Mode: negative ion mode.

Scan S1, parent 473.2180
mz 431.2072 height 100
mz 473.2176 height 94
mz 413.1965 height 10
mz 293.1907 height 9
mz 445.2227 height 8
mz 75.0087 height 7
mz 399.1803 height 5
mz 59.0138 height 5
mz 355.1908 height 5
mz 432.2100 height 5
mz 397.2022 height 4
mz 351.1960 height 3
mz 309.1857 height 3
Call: Composition C26H33O8-; not identified further.
Peak assignments: m/z 473.2176 C26H33O8- precursor; m/z 445.2227 C25H33O7- loss of CO; m/z 431.2072 C24H31O7- loss of C2H2O; m/z 413.1965 C24H29O6- loss of C2H4O2; m/z 399.1803 C23H27O6- loss of C3H6O2; m/z 397.2022 C24H29O5- loss of C2H4O3; m/z 355.1908 C22H27O4-; m/z 293.1907 C21H25O-; m/z 75.0087 C2H3O3-; m/z 59.0138 C2H3O2-

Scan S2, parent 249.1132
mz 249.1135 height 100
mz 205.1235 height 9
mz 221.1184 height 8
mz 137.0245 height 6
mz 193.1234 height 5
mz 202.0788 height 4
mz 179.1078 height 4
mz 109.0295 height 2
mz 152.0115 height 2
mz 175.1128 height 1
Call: Composition C14H17O4-; not identified further.
Peak assignments: m/z 249.1135 C14H17O4- precursor; m/z 221.1184 C13H17O3- loss of CO; m/z 205.1235 C13H17O2- loss of CO2; m/z 193.1234 C12H17O2- loss of C2O2; m/z 179.1078 C11H15O2- loss of C3H2O2; m/z 175.1128 C12H15O- loss of C2H2O3; m/z 152.0115 C7H4O4-•; m/z 137.0245 C7H5O3-; m/z 109.0295 C6H5O2-

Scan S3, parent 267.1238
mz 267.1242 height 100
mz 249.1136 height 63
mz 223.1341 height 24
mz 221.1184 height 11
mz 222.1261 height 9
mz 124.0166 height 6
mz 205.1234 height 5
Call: Composition C14H19O5-; not identified further.
Peak assignments: m/z 267.1242 C14H19O5- precursor; m/z 249.1136 C14H17O4- loss of H2O; m/z 223.1341 C13H19O3- loss of CO2; m/z 222.1261 C13H18O3-•; m/z 221.1184 C13H17O3- loss of CH2O2; m/z 205.1234 C13H17O2- loss of CH2O3

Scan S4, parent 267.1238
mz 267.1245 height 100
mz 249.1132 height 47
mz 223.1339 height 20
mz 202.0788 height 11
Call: Composition C14H19O5-; not identified further.
Peak assignments: m/z 267.1245 C14H19O5- precursor; m/z 249.1132 C14H17O4- loss of H2O; m/z 223.1339 C13H19O3- loss of CO2

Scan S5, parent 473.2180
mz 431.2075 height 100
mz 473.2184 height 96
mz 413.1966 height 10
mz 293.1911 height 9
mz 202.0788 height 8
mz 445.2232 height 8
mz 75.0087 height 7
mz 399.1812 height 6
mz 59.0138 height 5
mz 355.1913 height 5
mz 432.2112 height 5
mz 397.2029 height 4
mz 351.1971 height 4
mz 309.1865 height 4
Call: Composition C26H33O8-; not identified further.
Peak assignments: m/z 473.2184 C26H33O8- precursor; m/z 445.2232 C25H33O7- loss of CO; m/z 431.2075 C24H31O7- loss of C2H2O; m/z 413.1966 C24H29O6- loss of C2H4O2; m/z 399.1812 C23H27O6- loss of C3H6O2; m/z 397.2029 C24H29O5- loss of C2H4O3; m/z 355.1913 C22H27O4-; m/z 293.1911 C21H25O-; m/z 75.0087 C2H3O3-; m/z 59.0138 C2H3O2-

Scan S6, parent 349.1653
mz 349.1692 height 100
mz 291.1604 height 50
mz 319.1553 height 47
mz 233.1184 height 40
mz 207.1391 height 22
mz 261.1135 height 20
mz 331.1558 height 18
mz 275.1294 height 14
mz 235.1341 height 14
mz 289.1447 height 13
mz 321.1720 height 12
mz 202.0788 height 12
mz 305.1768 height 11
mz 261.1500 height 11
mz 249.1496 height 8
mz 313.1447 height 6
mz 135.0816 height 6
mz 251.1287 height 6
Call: Not annotated.

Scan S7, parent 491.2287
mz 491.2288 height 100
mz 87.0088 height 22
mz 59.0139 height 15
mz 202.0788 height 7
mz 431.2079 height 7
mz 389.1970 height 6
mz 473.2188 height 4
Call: Composition C26H35O9-; not identified further.
Peak assignments: m/z 491.2288 C26H35O9- precursor; m/z 473.2188 C26H33O8- loss of H2O; m/z 431.2079 C24H31O7- loss of C2H4O2; m/z 389.1970 C22H29O6-; m/z 87.0088 C3H3O3-; m/z 59.0139 C2H3O2-

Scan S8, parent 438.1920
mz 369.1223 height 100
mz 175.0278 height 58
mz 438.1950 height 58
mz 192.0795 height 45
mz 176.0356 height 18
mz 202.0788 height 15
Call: No confident match or formula.

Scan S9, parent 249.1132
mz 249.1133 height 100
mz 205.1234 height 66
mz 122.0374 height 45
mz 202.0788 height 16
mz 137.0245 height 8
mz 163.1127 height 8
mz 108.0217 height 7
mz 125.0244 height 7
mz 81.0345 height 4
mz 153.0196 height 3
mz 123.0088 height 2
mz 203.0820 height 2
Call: Composition C14H17O4-; not identified further.
Peak assignments: m/z 249.1133 C14H17O4- precursor; m/z 205.1234 C13H17O2- loss of CO2; m/z 163.1127 C11H15O- loss of C3H2O3; m/z 153.0196 C7H5O4- loss of C7H12; m/z 137.0245 C7H5O3-; m/z 125.0244 C6H5O3-; m/z 122.0374 C7H6O2-•; m/z 108.0217 C6H4O2-•; m/z 81.0345 C5H5O-

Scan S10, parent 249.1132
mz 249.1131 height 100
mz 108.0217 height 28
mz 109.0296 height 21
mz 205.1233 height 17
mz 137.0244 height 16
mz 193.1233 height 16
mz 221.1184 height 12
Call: Composition C14H17O4-; not identified further.
Peak assignments: m/z 249.1131 C14H17O4- precursor; m/z 221.1184 C13H17O3- loss of CO; m/z 205.1233 C13H17O2- loss of CO2; m/z 193.1233 C12H17O2- loss of C2O2; m/z 137.0244 C7H5O3-; m/z 109.0296 C6H5O2-; m/z 108.0217 C6H4O2-•

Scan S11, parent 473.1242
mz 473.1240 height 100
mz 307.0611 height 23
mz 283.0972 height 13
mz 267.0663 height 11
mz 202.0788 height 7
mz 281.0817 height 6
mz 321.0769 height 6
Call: Likely formula C27H22O8 ([M-H]-, ion C27H21O8-).
Peak assignments: m/z 473.1240 C27H21O8- precursor; m/z 321.0769 C19H13O5-; m/z 307.0611 C18H11O5-; m/z 283.0972 C17H15O4-; m/z 281.0817 C17H13O4-; m/z 267.0663 C16H11O4-

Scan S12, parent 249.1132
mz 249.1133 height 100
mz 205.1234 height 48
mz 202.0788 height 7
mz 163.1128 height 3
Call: Composition C14H17O4-; not identified further.
Peak assignments: m/z 249.1133 C14H17O4- precursor; m/z 205.1234 C13H17O2- loss of CO2; m/z 163.1128 C11H15O- loss of C3H2O3

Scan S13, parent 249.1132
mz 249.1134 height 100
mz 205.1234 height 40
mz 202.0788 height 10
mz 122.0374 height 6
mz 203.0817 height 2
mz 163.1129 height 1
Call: Composition C14H17O4-; not identified further.
Peak assignments: m/z 249.1134 C14H17O4- precursor; m/z 205.1234 C13H17O2- loss of CO2; m/z 122.0374 C7H6O2-•

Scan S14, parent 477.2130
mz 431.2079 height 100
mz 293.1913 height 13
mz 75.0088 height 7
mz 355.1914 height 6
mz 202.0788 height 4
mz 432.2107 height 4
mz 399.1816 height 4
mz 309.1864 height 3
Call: Composition C25H33O9-; not identified further.
Peak assignments: m/z 431.2079 C24H31O7- loss of CH2O2; m/z 355.1914 C22H27O4-; m/z 293.1913 C21H25O-; m/z 75.0088 C2H3O3-

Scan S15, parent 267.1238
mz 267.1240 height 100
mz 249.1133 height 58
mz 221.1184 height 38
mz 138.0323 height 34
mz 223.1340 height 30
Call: Composition C14H19O5-; not identified further.
Peak assignments: m/z 267.1240 C14H19O5- precursor; m/z 249.1133 C14H17O4- loss of H2O; m/z 223.1340 C13H19O3- loss of CO2; m/z 221.1184 C13H17O3- loss of CH2O2; m/z 138.0323 C7H6O3-•

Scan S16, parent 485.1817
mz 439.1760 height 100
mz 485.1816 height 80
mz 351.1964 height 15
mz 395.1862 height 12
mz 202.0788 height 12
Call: Composition C26H29O9-; not identified further.
Peak assignments: m/z 485.1816 C26H29O9- precursor; m/z 439.1760 C25H27O7- loss of CH2O2; m/z 395.1862 C24H27O5- loss of C2H2O4; m/z 351.1964 C23H27O3-

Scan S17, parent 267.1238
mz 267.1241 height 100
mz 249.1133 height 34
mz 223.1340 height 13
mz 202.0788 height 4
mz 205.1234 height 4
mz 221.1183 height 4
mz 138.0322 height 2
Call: Composition C14H19O5-; not identified further.
Peak assignments: m/z 267.1241 C14H19O5- precursor; m/z 249.1133 C14H17O4- loss of H2O; m/z 223.1340 C13H19O3- loss of CO2; m/z 221.1183 C13H17O3- loss of CH2O2; m/z 205.1234 C13H17O2- loss of CH2O3

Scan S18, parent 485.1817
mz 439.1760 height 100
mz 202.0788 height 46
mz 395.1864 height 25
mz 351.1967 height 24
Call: Composition C26H29O9-; not identified further.
Peak assignments: m/z 439.1760 C25H27O7- loss of CH2O2; m/z 395.1864 C24H27O5- loss of C2H2O4; m/z 351.1967 C23H27O3-
